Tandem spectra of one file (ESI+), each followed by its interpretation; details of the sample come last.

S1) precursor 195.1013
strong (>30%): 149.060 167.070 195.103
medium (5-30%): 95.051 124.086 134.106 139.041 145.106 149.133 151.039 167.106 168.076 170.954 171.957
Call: Composition C11H15O3+; not identified further. Estimated probability 0.90. Retention time: 5.3 min.
Peak formulas, by exact mass: 195.103: C11H15O3+ (precursor); 167.106: C10H15O2+ (CO lost); 167.070: C9H11O3+ (C2H4 lost); 151.039: C8H7O3+ (C3H8 lost); 149.060: C9H9O2+ (C2H6O lost)
Candidates for C11H14O3 [M+H]+, with the chance of each: Ethyl 4-ethoxybenzoate, CCOC(=O)c1ccc(OCC)cc1 (0.23); other (0.77)

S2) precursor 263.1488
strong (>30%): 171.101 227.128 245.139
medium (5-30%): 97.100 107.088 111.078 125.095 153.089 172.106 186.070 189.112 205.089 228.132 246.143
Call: Likely formula C12H22O6 ([M+H]+, ion C12H23O6+). Likely class: Hydroxy acids and derivatives. Estimated probability 0.92. Retention time: 3.1 min.
Peak formulas, by exact mass: 245.139: C12H21O5+ (H2O lost); 227.128: C12H19O4+ (2 H2O lost); 189.112: C9H17O4+ (C3H6O2 lost); 171.101: C9H15O3+ (C3H8O3 lost); 153.089: C9H13O2+; 125.095: C8H13O+; 97.100: C7H13+

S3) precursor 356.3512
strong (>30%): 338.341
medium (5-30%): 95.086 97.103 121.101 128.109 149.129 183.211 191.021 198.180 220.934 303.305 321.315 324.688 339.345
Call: Composition C22H46NO2+; not identified further. Estimated probability 0.97. Retention time: 7.3 min.
Peak formulas, by exact mass: 338.341: C22H44NO+ (H2O lost); 321.315: C22H41O+ (H2O + NH3 lost); 303.305: C22H39+ (2 H2O + NH3 lost); 183.211: C13H27+; 128.109: C7H14NO+; 121.101: C9H13+; 97.103: C7H13+; 95.086: C7H11+

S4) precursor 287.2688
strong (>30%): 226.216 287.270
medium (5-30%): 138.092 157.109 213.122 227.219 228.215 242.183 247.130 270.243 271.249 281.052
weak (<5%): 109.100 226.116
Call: Likely formula C16H34N2O2 ([M+H]+, ion C16H35N2O2+). Estimated probability 0.93. Retention time: 4.5 min.
Peak formulas, by exact mass: 287.270: C16H35N2O2+ (precursor); 270.243: C16H32NO2+ (NH3 lost); 226.216: C14H28NO+ (C2H7NO lost); 138.092: C8H12NO+; 109.100: C8H13+
Candidates for C16H34N2O2 [M+H]+, with the chance of each: N-[2-(2-hydroxyethylamino)ethyl]dodecanamide, CCCCCCCCCCCC(=O)NCCNCCO (0.47); N-(2-aminoethyl)-N-(2-hydroxyethyl)dodecanamide, CCCCCCCCCCCC(=O)N(CCN)CCO (0.05); other (0.48)

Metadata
Organism or sample type: Homo sapiens
MS platform: maXis
This injection: method: maXis Impact, ESI positive; time: 4 months after first collection (Time2); material: phone surface swab; extract: ethanol-water (1:1)
Title: Trace detection 10 volunteers 4 months later Time2
